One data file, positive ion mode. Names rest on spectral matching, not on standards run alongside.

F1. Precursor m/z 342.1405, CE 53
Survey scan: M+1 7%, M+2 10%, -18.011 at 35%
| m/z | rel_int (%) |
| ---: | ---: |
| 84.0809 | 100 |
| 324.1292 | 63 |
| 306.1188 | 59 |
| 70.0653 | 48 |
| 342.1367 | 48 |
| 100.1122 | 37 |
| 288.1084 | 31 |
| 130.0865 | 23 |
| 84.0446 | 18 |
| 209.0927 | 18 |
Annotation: Ion C12H24NO10+, likely [M+H]+ of C12H23NO10; structure open. (p = 0.93). Retention 14.8 min.
Peak assignments: 70.0653 C4H8N+; 84.0446 C4H6NO+; 84.0809 C5H10N+; 100.1122 C6H14N+; 130.0865 C6H12NO2+; 288.1084 C12H18NO7+ loss of 3 H2O; 306.1188 C12H20NO8+ loss of 2 H2O; 324.1292 C12H22NO9+ loss of H2O; 342.1367 precursor

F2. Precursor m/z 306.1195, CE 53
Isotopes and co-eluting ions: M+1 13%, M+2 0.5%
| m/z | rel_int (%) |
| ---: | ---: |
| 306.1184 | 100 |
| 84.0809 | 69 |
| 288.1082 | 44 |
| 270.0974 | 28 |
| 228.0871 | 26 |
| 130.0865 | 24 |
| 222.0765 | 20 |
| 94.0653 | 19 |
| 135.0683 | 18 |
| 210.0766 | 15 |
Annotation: The ion is C12H20NO8+. (p = 0.93). Retention 14.9 min.
Peak assignments: 84.0809 C5H10N+; 94.0653 C6H8N+; 130.0865 C6H12NO2+; 135.0683 C8H9NO+•; 210.0766 C10H12NO4+ loss of C2H8O4; 222.0765 C11H12NO4+ loss of CH8O4; 228.0871 C10H14NO5+ loss of C2H6O3; 270.0974 C12H16NO6+ loss of 2 H2O; 288.1082 C12H18NO7+ loss of H2O; 306.1184 precursor

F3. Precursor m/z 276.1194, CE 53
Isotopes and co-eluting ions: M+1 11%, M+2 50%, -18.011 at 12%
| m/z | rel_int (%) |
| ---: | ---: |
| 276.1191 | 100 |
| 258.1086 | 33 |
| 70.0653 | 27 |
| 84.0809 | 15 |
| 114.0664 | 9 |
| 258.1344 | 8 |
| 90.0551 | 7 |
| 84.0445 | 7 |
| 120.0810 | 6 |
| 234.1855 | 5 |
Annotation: Best ion formula, uncertain: C10H18N3O6+. (p = 0.76). Retention 14.8 min.
Peak assignments: 70.0653 C4H8N+; 84.0445 C4H6NO+; 84.0809 C5H10N+; 90.0551 C3H8NO2+; 114.0664 C4H8N3O+; 120.0810 C8H10N+; 258.1086 C10H16N3O5+ loss of H2O; 276.1191 precursor

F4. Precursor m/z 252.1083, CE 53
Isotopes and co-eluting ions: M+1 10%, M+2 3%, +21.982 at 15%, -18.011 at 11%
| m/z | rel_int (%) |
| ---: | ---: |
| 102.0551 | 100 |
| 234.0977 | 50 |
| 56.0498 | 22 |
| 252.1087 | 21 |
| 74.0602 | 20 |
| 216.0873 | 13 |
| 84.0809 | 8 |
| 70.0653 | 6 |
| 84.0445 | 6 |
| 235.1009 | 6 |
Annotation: Ion C9H18NO7+, likely [M+H]+ of C9H17NO7; structure open. Likely class: Carboxylic acids and derivatives. (p = 0.99). Retention 14.9 min.
Peak assignments: 56.0498 C3H6N+; 70.0653 C4H8N+; 74.0602 C3H8NO+; 84.0445 C4H6NO+; 84.0809 C5H10N+; 102.0551 C4H8NO2+; 216.0873 C9H14NO5+ loss of 2 H2O; 234.0977 C9H16NO6+ loss of H2O; 252.1087 precursor

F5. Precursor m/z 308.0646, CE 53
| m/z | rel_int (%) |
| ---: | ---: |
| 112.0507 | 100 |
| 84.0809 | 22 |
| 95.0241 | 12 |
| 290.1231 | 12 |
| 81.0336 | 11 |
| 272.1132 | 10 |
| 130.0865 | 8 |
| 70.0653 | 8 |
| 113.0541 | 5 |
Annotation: C9H14N3O7P, [M+H]+: 2'-deoxycytidine 5'-monophosphate or an isomer (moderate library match). Nc1ccn(C2CC(O)C(COP(=O)(O)O)O2)c(=O)n1. (Pyrimidine nucleotides). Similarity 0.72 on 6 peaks. Retention 14.9 min.
Peak assignments: 81.0336 C5H5O+; 95.0241 C4H3N2O+; 112.0507 C4H6N3O+

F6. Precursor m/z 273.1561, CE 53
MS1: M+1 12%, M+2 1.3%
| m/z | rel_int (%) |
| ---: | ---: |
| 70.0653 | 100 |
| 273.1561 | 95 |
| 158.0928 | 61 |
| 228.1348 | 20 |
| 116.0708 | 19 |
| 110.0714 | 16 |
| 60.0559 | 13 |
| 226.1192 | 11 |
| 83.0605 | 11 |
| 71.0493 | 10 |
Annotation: Ion C11H21N4O4+, likely [M+H]+ of C11H20N4O4; structure open. Likely class: Carboxylic acids and derivatives. (p = 0.85). Retention 14.9 min.
Peak assignments: 70.0653 C4H8N+; 71.0493 C4H7O+; 83.0605 C4H7N2+; 110.0714 C5H8N3+; 116.0708 C5H10NO2+; 158.0928 C6H12N3O2+; 226.1192 C10H16N3O3+ loss of CH5NO; 228.1348 C10H18N3O3+ loss of CH3NO; 273.1561 precursor

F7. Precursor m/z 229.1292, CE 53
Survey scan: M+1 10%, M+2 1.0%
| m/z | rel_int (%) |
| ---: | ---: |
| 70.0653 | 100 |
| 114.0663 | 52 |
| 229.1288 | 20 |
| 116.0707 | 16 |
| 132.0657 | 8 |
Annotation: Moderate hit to N(delta)-(5-Methyl-4-oxo-2-imidazolin-2-yl)ornithine, CC1N=C(NCCCC(N)C(=O)O)NC1=O; C9H16N4O3 as [M+H]+. The formula is firmer than the structure. Could also be Cc1[nH]c(NCCCC(N)C(=O)O)nc1O. Belongs to Carboxylic acids and derivatives. Retention 14.8 min.
Peak assignments: 70.0653 C4H8N+; 114.0663 C4H8N3O+; 229.1288 precursor

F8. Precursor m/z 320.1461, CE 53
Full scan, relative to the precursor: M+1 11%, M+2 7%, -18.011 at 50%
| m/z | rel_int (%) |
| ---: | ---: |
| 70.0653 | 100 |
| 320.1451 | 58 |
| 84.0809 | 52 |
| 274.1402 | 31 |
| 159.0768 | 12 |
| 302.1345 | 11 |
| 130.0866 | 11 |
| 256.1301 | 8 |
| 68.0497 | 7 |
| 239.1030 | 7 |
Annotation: Ion C12H22N3O7+, likely [M+H]+ of C12H21N3O7; structure open. Likely class: Carboxylic acids and derivatives. (p = 0.93). Retention 14.9 min.
Peak assignments: 68.0497 C4H6N+; 70.0653 C4H8N+; 84.0809 C5H10N+; 130.0866 C6H12NO2+; 159.0768 C6H11N2O3+; 239.1030 C11H15N2O4+ loss of CH7NO3; 256.1301 C11H18N3O4+ loss of CH2O2 + H2O; 274.1402 C11H20N3O5+ loss of CH2O2; 302.1345 C12H20N3O6+ loss of H2O; 320.1451 precursor

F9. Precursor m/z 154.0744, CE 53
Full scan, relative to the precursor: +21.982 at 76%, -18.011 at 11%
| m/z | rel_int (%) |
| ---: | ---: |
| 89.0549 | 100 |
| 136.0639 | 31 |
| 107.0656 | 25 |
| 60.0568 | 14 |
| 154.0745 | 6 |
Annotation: Not annotated. Retention 14.8 min.

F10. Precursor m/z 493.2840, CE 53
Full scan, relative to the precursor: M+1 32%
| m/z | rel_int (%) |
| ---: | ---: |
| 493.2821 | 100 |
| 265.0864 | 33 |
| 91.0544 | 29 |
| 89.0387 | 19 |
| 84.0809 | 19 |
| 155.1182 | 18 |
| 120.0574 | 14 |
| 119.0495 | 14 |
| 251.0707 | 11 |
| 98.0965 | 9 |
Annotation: Ion C28H37N4O4+, likely [M+H]+ of C28H36N4O4; structure open. (p = 0.95). Retention 14.8 min.
Possible structures for C28H36N4O4 [M+H]+ (probability): O=C1C2c3cc(ccc3OC2c2ccc(O)cc2)C2CC(O)=NCCCN1CCCCNCCCN2 0.10; O=C1CC2NCCCNCCCCN(CCCN1)C(=O)C=Cc1ccc(O)c(c1)Oc1ccc2cc1 0.04; not listed 0.86
Peak assignments: 84.0809 C5H10N+; 89.0387 C7H5+; 91.0544 C7H7+; 98.0965 C6H12N+; 119.0495 C8H7O+; 120.0574 C8H8O+•; 155.1182 C8H15N2O+; 251.0707 C16H11O3+; 265.0864 C17H13O3+; 493.2821 precursor

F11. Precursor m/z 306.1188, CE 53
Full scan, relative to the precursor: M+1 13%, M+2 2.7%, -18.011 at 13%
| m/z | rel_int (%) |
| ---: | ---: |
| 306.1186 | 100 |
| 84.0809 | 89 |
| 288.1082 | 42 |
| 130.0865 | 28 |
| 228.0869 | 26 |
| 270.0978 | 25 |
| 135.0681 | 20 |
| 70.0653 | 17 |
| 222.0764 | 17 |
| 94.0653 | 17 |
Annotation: The ion is C12H20NO8+. (p = 0.93). Retention 15.0 min.
Peak assignments: 70.0653 C4H8N+; 84.0809 C5H10N+; 94.0653 C6H8N+; 130.0865 C6H12NO2+; 135.0681 C8H9NO+•; 222.0764 C11H12NO4+ loss of CH8O4; 228.0869 C10H14NO5+ loss of C2H6O3; 270.0978 C12H16NO6+ loss of 2 H2O; 288.1082 C12H18NO7+ loss of H2O; 306.1186 precursor

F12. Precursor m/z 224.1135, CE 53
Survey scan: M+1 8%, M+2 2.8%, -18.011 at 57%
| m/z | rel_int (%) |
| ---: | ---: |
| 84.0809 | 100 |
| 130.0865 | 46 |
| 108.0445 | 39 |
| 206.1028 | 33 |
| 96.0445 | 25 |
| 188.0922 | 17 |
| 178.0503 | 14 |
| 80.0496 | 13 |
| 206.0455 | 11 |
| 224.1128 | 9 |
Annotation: Ion C8H18NO6+, likely [M+H]+ of C8H17NO6; structure open. (p = 0.94). Retention 14.9 min.
Possible structures for C8H17NO6 [M+H]+ (probability): O=CC(NCCO)C(O)C(O)C(O)CO (in silico) 0.05; OCCN1C(O)C(O)C(O)C(O)C1CO 0.04; N-(1,3,4,5,6-pentahydroxyhexan-2-yl)acetamide, CC(=O)NC(CO)C(O)C(O)C(O)CO 0.03; not listed 0.88
Peak assignments: 80.0496 C5H6N+; 84.0809 C5H10N+; 96.0445 C5H6NO+; 108.0445 C6H6NO+; 130.0865 C6H12NO2+ loss of C2H6O4; 188.0922 C8H14NO4+ loss of 2 H2O; 206.1028 C8H16NO5+ loss of H2O; 224.1128 precursor

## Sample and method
Study organism: Mus musculus
Mass spectrometer: Thermo Q Exactive Orbitrap
Study design: Germ-free NOD mice were colonized with stool microbiota from human trial participants who did or did not respond to short-chain fatty acid biotherapy. Stool metabolomes of the pups were compared between mice receiving responder and non-responder microbiota.
Sample metadata: material: Feces; chromatography: HILIC; Merck SeQuant ZIC-pHILIC (150 x 2.1mm,5um)
Title: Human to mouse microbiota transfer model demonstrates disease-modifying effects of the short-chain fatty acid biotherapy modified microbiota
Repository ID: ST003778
